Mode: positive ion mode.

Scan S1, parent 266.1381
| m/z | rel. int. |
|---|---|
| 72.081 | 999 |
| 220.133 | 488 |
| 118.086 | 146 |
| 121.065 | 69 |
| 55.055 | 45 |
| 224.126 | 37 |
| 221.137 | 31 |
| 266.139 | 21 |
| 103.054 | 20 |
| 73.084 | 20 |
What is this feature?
Ion formula C14H20NO4+; adduct and structure open. Likely class: Carboxylic acids and derivatives. (p = 0.99). tR 3.8 min.
Peaks:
m/z 55.055 C4H7+
m/z 72.081 C4H10N+
m/z 118.086 C5H12NO2+
m/z 121.065 C8H9O+
m/z 220.133 C13H18NO2+
m/z 266.139 C14H20NO4+ precursor

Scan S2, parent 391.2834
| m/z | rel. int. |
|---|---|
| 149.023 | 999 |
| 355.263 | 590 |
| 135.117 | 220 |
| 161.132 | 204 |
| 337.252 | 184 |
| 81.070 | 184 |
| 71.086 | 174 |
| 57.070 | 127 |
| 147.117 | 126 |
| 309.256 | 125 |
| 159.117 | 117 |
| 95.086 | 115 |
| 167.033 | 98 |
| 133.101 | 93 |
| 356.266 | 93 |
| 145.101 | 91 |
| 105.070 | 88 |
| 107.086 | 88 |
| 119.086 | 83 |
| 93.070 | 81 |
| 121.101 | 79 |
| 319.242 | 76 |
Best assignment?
Ion formula C24H39O4+; adduct and structure open. Likely class: Steroids and steroid derivatives. (p = 0.99). tR 3.9 min.
Peaks:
m/z 57.070 C4H9+
m/z 71.086 C5H11+
m/z 81.070 C6H9+
m/z 93.070 C7H9+
m/z 95.086 C7H11+
m/z 105.070 C8H9+
m/z 107.086 C8H11+
m/z 119.086 C9H11+
m/z 121.101 C9H13+
m/z 133.101 C10H13+
m/z 135.117 C10H15+
m/z 145.101 C11H13+
m/z 147.117 C11H15+
m/z 149.023 C8H5O3+
m/z 159.117 C12H15+
m/z 161.132 C12H17+
m/z 167.033 C8H7O4+
m/z 309.256 C23H33+
m/z 319.242 C24H31+
m/z 337.252 C24H33O+
m/z 355.263 C24H35O2+

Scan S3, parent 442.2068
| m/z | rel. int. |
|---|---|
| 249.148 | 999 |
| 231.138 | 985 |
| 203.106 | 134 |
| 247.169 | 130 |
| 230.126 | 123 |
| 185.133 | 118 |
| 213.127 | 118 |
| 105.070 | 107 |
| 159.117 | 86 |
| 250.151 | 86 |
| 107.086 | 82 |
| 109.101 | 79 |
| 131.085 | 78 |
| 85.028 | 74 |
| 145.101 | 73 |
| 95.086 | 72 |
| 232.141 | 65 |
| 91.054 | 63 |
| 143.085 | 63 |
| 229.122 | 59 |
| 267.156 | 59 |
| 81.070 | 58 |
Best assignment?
C21H32NO9+; most likely C21H28O9 as [M+NH4]+. No structure assigned. (p = 0.96). tR 3.9 min.
Peaks:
m/z 81.070 C6H9+
m/z 85.028 C4H5O2+
m/z 91.054 C7H7+
m/z 95.086 C7H11+
m/z 105.070 C8H9+
m/z 107.086 C8H11+
m/z 109.101 C8H13+
m/z 131.085 C10H11+
m/z 143.085 C11H11+
m/z 145.101 C11H13+
m/z 159.117 C12H15+
m/z 185.133 C14H17+
m/z 203.106 C13H15O2+
m/z 213.127 C15H17O+
m/z 229.122 C15H17O2+
m/z 231.138 C15H19O2+
m/z 247.169 C16H23O2+
m/z 249.148 C15H21O3+

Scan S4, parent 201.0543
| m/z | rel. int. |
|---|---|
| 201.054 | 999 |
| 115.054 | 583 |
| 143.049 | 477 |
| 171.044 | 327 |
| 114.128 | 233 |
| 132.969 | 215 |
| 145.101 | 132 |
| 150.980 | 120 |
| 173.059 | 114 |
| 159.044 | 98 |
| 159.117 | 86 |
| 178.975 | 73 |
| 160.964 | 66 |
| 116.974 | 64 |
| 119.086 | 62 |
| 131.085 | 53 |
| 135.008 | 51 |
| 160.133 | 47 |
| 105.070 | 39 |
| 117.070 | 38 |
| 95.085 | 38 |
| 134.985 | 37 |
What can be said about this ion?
Ion formula C12H9O3+; adduct and structure open. (p = 1.00). tR 3.9 min.
Peaks:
m/z 115.054 C9H7+
m/z 117.070 C9H9+
m/z 143.049 C10H7O+
m/z 159.044 C10H7O2+
m/z 171.044 C11H7O2+
m/z 173.059 C11H9O2+
m/z 201.054 C12H9O3+ precursor
Chance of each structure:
Piperic Acid, O=C(O)C=CC=Cc1ccc2c(c1)OCO2 as [M+H-H2O]+: 0.30
4-(1,3-benzodioxol-5-ylmethylidene)cyclobut-2-en-1-one, O=C1C=CC1=Cc1ccc2c(c1)OCO2 as [M+H]+: 0.06
none of these: 0.64

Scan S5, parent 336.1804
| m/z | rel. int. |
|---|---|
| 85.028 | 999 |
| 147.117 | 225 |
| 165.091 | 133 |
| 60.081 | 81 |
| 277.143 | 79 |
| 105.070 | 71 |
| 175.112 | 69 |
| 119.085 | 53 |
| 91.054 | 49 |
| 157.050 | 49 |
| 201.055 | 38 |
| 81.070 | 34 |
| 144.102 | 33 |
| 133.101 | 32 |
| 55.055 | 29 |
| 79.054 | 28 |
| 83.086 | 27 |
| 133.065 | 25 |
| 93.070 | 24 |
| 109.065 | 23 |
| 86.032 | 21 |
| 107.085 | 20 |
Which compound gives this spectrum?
Ion formula C18H26NO5+; adduct and structure open. (p = 1.00). tR 3.9 min.
Peaks:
m/z 60.081 C3H10N+
m/z 85.028 C4H5O2+
m/z 91.054 C7H7+
m/z 105.070 C8H9+
m/z 119.085 C9H11+
m/z 147.117 C11H15+
m/z 157.050 C7H9O4+
m/z 165.091 C10H13O2+
m/z 175.112 C12H15O+
m/z 277.143 C16H21O4+

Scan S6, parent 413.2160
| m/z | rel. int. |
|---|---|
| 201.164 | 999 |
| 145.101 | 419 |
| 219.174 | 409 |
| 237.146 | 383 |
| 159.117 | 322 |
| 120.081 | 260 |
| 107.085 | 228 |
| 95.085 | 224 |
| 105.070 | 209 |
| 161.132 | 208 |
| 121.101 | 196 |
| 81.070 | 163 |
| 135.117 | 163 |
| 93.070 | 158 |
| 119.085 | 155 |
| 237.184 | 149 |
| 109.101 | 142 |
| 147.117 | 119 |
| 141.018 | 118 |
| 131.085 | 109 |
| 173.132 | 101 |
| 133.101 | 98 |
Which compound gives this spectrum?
Best formula C21H32O8 as [M+H]+; not identified further. tR 4.0 min.
Peaks:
m/z 81.070 C6H9+
m/z 93.070 C7H9+
m/z 95.085 C7H11+
m/z 105.070 C8H9+
m/z 107.085 C8H11+
m/z 109.101 C8H13+
m/z 119.085 C9H11+
m/z 121.101 C9H13+
m/z 131.085 C10H11+
m/z 133.101 C10H13+
m/z 135.117 C10H15+
m/z 141.018 C6H5O4+
m/z 145.101 C11H13+
m/z 147.117 C11H15+
m/z 159.117 C12H15+
m/z 161.132 C12H17+
m/z 173.132 C13H17+
m/z 201.164 C15H21+
m/z 219.174 C15H23O+
m/z 237.184 C15H25O2+

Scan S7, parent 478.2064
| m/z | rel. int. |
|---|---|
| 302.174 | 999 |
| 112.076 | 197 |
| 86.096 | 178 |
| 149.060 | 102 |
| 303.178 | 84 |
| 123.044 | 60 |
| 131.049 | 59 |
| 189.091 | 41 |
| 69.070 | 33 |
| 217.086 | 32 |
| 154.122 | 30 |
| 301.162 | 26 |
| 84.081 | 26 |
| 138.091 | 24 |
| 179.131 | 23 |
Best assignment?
C24H32NO9+; most likely C24H31NO9 as [M+H]+. No structure assigned. (p = 0.92). tR 4.0 min.
Peaks:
m/z 86.096 C5H12N+
m/z 112.076 C6H10NO+
m/z 123.044 C7H7O2+
m/z 131.049 C9H7O+
m/z 149.060 C9H9O2+
m/z 189.091 C12H13O2+
m/z 302.174 C18H24NO3+

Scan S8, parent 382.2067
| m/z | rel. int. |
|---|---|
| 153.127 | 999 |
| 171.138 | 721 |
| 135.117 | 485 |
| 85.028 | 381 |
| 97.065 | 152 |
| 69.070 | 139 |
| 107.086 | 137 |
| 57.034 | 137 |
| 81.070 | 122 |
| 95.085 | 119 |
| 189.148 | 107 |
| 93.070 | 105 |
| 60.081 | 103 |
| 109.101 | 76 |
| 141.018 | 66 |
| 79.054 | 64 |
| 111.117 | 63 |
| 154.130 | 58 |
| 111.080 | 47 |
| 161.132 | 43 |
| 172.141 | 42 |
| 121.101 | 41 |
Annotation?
C16H32NO9+; most likely C16H28O9 as [M+NH4]+. No structure assigned. (p = 0.98). tR 4.0 min.
Peaks:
m/z 57.034 C3H5O+
m/z 69.070 C5H9+
m/z 79.054 C6H7+
m/z 81.070 C6H9+
m/z 85.028 C4H5O2+
m/z 93.070 C7H9+
m/z 95.085 C7H11+
m/z 97.065 C6H9O+
m/z 107.086 C8H11+
m/z 109.101 C8H13+
m/z 111.080 C7H11O+
m/z 111.117 C8H15+
m/z 121.101 C9H13+
m/z 135.117 C10H15+
m/z 141.018 C6H5O4+
m/z 153.127 C10H17O+
m/z 161.132 C12H17+
m/z 171.138 C10H19O2+
m/z 189.148 C10H21O3+

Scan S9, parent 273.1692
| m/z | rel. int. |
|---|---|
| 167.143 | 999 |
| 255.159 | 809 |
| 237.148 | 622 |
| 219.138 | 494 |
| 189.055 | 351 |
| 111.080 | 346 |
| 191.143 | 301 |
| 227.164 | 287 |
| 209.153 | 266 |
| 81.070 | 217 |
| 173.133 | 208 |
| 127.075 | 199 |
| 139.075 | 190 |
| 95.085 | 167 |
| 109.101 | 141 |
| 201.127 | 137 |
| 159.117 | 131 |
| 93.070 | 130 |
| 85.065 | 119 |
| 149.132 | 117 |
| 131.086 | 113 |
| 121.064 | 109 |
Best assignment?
C14H25O5+; most likely C14H24O5 as [M+H]+. No structure assigned. (p = 0.95). tR 4.0 min.
Peaks:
m/z 81.070 C6H9+
m/z 85.065 C5H9O+
m/z 93.070 C7H9+
m/z 95.085 C7H11+
m/z 109.101 C8H13+
m/z 111.080 C7H11O+
m/z 121.064 C8H9O+
m/z 127.075 C7H11O2+
m/z 131.086 C10H11+
m/z 139.075 C8H11O2+
m/z 149.132 C11H17+
m/z 159.117 C12H15+
m/z 167.143 C11H19O+
m/z 173.133 C13H17+
m/z 191.143 C13H19O+
m/z 201.127 C14H17O+
m/z 209.153 C13H21O2+
m/z 219.138 C14H19O2+
m/z 227.164 C13H23O3+
m/z 237.148 C14H21O3+
m/z 255.159 C14H23O4+
Chance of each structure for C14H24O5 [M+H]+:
3-oxotetradecanedioic acid, O=C(O)CCCCCCCCCCC(=O)CC(=O)O: 0.12
none of these: 0.88

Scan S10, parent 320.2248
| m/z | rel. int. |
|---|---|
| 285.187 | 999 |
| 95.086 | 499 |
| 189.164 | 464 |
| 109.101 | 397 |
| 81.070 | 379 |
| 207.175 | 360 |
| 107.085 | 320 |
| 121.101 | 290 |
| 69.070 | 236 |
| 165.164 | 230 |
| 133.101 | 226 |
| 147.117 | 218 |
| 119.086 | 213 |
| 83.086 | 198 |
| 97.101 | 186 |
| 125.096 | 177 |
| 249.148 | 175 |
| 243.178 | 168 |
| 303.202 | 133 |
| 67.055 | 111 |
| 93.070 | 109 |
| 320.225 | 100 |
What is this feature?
C16H34NO3S+; most likely C16H30O3S as [M+NH4]+. No structure assigned. (p = 0.94). tR 4.0 min.
Peaks:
m/z 67.055 C5H7+
m/z 69.070 C5H9+
m/z 81.070 C6H9+
m/z 83.086 C6H11+
m/z 93.070 C7H9+
m/z 95.086 C7H11+
m/z 97.101 C7H13+
m/z 107.085 C8H11+
m/z 109.101 C8H13+
m/z 119.086 C9H11+
m/z 121.101 C9H13+
m/z 125.096 C8H13O+
m/z 133.101 C10H13+
m/z 147.117 C11H15+
m/z 165.164 C12H21+
m/z 189.164 C14H21+
m/z 207.175 C14H23O+
m/z 243.178 C14H27OS+
m/z 285.187 C16H29O2S+
m/z 320.225 C16H34NO3S+ precursor

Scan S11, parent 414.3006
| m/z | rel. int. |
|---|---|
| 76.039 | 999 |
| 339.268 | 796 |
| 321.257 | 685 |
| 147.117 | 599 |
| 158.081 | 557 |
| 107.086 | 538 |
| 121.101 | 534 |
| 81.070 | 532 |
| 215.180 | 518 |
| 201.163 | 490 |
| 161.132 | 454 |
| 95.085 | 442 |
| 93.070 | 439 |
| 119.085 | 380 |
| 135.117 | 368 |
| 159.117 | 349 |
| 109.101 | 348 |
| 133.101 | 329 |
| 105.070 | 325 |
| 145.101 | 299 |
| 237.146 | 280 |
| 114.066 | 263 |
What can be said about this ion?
Neutral formula C26H43NO5 ([M+H-2H2O]+); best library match Glycoursodeoxycholic acid, SMILES CC(CCC(=O)NCC(=O)O)C1CCC2C3C(O)CC4CC(O)CCC4(C)C3CCC12C. Ambiguous: glycodeoxycholic acid (CC(CCC(=O)NCC(=O)O)C1CCC2C3CCC4CC(O)CCC4(C)C3CC(O)C12C) fits too. tR 4.2 min.
Peaks:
m/z 76.039 C2H6NO2+
m/z 81.070 C6H9+
m/z 93.070 C7H9+
m/z 95.085 C7H11+
m/z 105.070 C8H9+
m/z 107.086 C8H11+
m/z 109.101 C8H13+
m/z 119.085 C9H11+
m/z 121.101 C9H13+
m/z 133.101 C10H13+
m/z 135.117 C10H15+
m/z 145.101 C11H13+
m/z 147.117 C11H15+
m/z 158.081 C7H12NO3+
m/z 159.117 C12H15+
m/z 161.132 C12H17+
m/z 201.163 C15H21+
m/z 215.180 C16H23+
m/z 321.257 C24H33+
m/z 339.268 C24H35O+

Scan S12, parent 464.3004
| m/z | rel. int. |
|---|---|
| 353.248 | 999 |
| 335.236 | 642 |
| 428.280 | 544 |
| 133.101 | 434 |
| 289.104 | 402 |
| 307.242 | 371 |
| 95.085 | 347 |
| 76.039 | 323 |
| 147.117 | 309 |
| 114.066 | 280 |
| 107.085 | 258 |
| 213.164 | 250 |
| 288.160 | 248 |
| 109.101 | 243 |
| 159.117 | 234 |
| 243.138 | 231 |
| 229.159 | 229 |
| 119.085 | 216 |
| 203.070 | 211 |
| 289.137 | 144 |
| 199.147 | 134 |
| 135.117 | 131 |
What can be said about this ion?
C26H42NO6+; most likely C26H41NO6 as [M+H]+. No structure assigned. Likely class: Steroids and steroid derivatives. (p = 0.92). tR 4.2 min.
Peaks:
m/z 76.039 C2H6NO2+
m/z 95.085 C7H11+
m/z 107.085 C8H11+
m/z 109.101 C8H13+
m/z 119.085 C9H11+
m/z 133.101 C10H13+
m/z 135.117 C10H15+
m/z 147.117 C11H15+
m/z 159.117 C12H15+
m/z 199.147 C15H19+
m/z 203.070 C12H11O3+
m/z 213.164 C16H21+
m/z 229.159 C16H21O+
m/z 243.138 C16H19O2+
m/z 288.160 C17H22NO3+
m/z 307.242 C23H31+
m/z 335.236 C24H31O+
m/z 353.248 C24H33O2+
m/z 428.280 C26H38NO4+
Chance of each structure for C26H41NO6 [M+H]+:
CC(CCC(=O)NCC(=O)O)C1CCC2C3C(O)CC4CC(O)CCC4(C)C3CC(=O)C12C (in silico): 0.10
none of these: 0.90

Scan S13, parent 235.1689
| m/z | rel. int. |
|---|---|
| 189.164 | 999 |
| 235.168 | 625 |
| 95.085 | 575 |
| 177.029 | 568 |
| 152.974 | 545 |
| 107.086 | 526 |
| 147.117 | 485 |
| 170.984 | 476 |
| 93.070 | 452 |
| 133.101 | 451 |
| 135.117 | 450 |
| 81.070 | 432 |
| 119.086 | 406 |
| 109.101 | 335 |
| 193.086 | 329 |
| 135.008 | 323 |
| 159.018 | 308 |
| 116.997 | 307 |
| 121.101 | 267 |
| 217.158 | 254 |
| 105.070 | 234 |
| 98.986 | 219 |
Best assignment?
Ion formula C15H23O2+; adduct and structure open. (p = 1.00). tR 4.3 min.
Peaks:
m/z 81.070 C6H9+
m/z 93.070 C7H9+
m/z 95.085 C7H11+
m/z 105.070 C8H9+
m/z 107.086 C8H11+
m/z 109.101 C8H13+
m/z 119.086 C9H11+
m/z 121.101 C9H13+
m/z 133.101 C10H13+
m/z 135.117 C10H15+
m/z 147.117 C11H15+
m/z 189.164 C14H21+
m/z 217.158 C15H21O+
m/z 235.168 C15H23O2+ precursor

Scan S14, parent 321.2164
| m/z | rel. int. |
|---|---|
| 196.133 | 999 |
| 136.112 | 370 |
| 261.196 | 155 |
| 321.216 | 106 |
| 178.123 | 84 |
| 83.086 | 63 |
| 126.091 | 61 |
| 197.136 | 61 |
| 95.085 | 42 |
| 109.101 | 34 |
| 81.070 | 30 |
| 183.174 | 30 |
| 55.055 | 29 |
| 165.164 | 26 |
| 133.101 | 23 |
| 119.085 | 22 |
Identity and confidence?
Tentative composition C18H29N2O3+. (p = 0.81). tR 4.3 min.
Peaks:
m/z 83.086 C6H11+
m/z 95.085 C7H11+
m/z 126.091 C7H12NO+
m/z 136.112 C9H14N+
m/z 178.123 C11H16NO+
m/z 196.133 C11H18NO2+
m/z 261.196 C16H25N2O+
m/z 321.216 C18H29N2O3+ precursor

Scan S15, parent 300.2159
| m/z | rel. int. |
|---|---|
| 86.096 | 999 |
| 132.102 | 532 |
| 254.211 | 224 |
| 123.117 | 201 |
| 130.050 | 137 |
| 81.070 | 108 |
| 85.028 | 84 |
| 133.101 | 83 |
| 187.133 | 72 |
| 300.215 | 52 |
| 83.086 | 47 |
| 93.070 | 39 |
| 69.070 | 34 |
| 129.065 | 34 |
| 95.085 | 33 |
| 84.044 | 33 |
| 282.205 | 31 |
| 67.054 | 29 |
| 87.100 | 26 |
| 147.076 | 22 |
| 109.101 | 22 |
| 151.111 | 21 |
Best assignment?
C16H30NO4+; most likely C16H29NO4 as [M+H]+. No structure assigned. Likely class: Carboxylic acids and derivatives. (p = 0.97). tR 4.3 min.
Peaks:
m/z 81.070 C6H9+
m/z 83.086 C6H11+
m/z 85.028 C4H5O2+
m/z 86.096 C5H12N+
m/z 123.117 C9H15+
m/z 130.050 C5H8NO3+
m/z 132.102 C6H14NO2+
m/z 133.101 C10H13+
m/z 187.133 C10H19O3+
m/z 254.211 C15H28NO2+
m/z 300.215 C16H30NO4+ precursor

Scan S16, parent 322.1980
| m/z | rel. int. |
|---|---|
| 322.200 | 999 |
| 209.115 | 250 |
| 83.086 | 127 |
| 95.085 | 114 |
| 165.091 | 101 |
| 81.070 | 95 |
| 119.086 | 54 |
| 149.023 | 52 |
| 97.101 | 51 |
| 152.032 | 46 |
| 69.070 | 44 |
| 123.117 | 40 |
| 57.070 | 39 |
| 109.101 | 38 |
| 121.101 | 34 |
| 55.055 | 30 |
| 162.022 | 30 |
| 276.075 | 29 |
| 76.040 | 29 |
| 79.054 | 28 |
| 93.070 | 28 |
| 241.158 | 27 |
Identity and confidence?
C16H29NNaO4+; most likely C16H29NO4 as [M+Na]+. No structure assigned. Likely class: Carboxylic acids and derivatives. This ion alone may not settle the call. (p = 0.91). tR 4.4 min.
Peaks:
m/z 55.055 C4H7+
m/z 57.070 C4H9+
m/z 69.070 C5H9+
m/z 76.040 C2H6NO2+
m/z 79.054 C6H7+
m/z 81.070 C6H9+
m/z 83.086 C6H11+
m/z 93.070 C7H9+
m/z 95.085 C7H11+
m/z 97.101 C7H13+
m/z 109.101 C8H13+
m/z 119.086 C9H11+
m/z 121.101 C9H13+
m/z 123.117 C9H15+
m/z 152.032 C5H7NNaO3+
m/z 165.091 C10H13O2+
m/z 209.115 C10H18NaO3+
m/z 322.200 C16H29NNaO4+ precursor

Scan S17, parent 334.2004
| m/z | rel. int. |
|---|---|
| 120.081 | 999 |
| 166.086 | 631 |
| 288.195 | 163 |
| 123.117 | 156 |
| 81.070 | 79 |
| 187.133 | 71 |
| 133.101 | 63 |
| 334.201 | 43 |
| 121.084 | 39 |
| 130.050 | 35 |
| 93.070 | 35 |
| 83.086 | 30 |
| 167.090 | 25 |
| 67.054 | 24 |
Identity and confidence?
Level 3: related to the [M+H]+ ion of 3-hydroxynonanoyl phenylalanine, CCCCCCC(O)CC(=O)NC(Cc1ccccc1)C(=O)O, with +C (+12.0000 Da). Likely C19H27NO4, observed as [M+H]+. The scaffold is a hypothesis. tR 4.5 min.
Peaks:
m/z 67.054 C5H7+
m/z 81.070 C6H9+
m/z 93.070 C7H9+
m/z 120.081 C8H10N+
m/z 123.117 C9H15+
m/z 133.101 C10H13+
m/z 166.086 C9H12NO2+
m/z 288.195 C18H26NO2+
m/z 334.201 C19H28NO4+ precursor

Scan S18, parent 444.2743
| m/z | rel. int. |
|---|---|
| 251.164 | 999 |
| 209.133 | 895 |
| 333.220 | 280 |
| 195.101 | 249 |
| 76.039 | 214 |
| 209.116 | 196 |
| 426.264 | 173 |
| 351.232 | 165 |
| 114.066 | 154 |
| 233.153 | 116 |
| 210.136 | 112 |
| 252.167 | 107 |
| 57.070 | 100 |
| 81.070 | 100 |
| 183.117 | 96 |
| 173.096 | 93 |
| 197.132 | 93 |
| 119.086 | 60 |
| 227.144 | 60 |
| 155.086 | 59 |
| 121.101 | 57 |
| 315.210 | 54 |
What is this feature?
Ion formula C26H38NO5+; adduct and structure open. Likely class: Steroids and steroid derivatives. (p = 0.93). tR 4.6 min.
Peaks:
m/z 57.070 C4H9+
m/z 76.039 C2H6NO2+
m/z 81.070 C6H9+
m/z 119.086 C9H11+
m/z 121.101 C9H13+
m/z 155.086 C12H11+
m/z 173.096 C12H13O+
m/z 183.117 C14H15+
m/z 195.101 C11H15O3+
m/z 197.132 C15H17+
m/z 209.116 C12H17O3+
m/z 209.133 C16H17+
m/z 227.144 C16H19O+
m/z 233.153 C15H21O2+
m/z 251.164 C15H23O3+
m/z 315.210 C24H27+
m/z 333.220 C24H29O+
m/z 351.232 C24H31O2+
m/z 426.264 C26H36NO4+

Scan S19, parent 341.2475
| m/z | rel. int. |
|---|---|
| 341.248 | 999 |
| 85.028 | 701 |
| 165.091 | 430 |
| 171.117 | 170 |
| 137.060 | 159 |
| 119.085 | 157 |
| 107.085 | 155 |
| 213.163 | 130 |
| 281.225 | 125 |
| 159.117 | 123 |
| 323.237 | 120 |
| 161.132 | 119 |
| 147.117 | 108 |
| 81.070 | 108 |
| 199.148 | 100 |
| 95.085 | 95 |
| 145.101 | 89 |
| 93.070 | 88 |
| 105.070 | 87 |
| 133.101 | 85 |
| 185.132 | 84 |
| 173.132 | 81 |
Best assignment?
Tentative composition C23H33O2+. (p = 0.74). tR 4.6 min.
Peaks:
m/z 81.070 C6H9+
m/z 85.028 C4H5O2+
m/z 93.070 C7H9+
m/z 95.085 C7H11+
m/z 105.070 C8H9+
m/z 107.085 C8H11+
m/z 119.085 C9H11+
m/z 133.101 C10H13+
m/z 137.060 C8H9O2+
m/z 145.101 C11H13+
m/z 147.117 C11H15+
m/z 159.117 C12H15+
m/z 161.132 C12H17+
m/z 165.091 C10H13O2+
m/z 171.117 C13H15+
m/z 173.132 C13H17+
m/z 185.132 C14H17+
m/z 199.148 C15H19+
m/z 213.163 C16H21+
m/z 281.225 C21H29+
m/z 323.237 C23H31O+
m/z 341.248 C23H33O2+ precursor

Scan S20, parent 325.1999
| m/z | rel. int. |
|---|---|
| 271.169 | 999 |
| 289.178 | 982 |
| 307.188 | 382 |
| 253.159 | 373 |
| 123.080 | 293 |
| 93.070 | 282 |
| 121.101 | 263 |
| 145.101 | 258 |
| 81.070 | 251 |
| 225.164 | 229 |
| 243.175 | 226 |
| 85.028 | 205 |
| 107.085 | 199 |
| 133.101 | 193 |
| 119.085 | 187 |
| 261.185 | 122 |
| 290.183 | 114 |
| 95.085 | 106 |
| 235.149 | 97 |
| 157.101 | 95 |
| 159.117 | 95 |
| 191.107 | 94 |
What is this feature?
Ion formula C18H29O5+; adduct and structure open. (p = 0.99). tR 4.6 min.
Peaks:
m/z 81.070 C6H9+
m/z 85.028 C4H5O2+
m/z 93.070 C7H9+
m/z 95.085 C7H11+
m/z 107.085 C8H11+
m/z 119.085 C9H11+
m/z 121.101 C9H13+
m/z 123.080 C8H11O+
m/z 133.101 C10H13+
m/z 145.101 C11H13+
m/z 157.101 C12H13+
m/z 159.117 C12H15+
m/z 191.107 C12H15O2+
m/z 225.164 C17H21+
m/z 235.149 C18H19+
m/z 243.175 C17H23O+
m/z 253.159 C18H21O+
m/z 261.185 C17H25O2+
m/z 271.169 C18H23O2+
m/z 289.178 C18H25O3+

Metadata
Organism: Homo sapiens
Instrument: Q Exactive
Study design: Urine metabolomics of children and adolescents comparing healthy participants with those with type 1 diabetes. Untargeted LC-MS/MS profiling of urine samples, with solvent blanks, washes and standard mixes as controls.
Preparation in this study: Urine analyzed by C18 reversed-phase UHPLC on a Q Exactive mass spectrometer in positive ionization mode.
Run details: material: urine; clinical group: type 1 diabetes; method: C18 RP-UHPLC positive mode, Q Exactive
Title: SEED Grants - - Urine
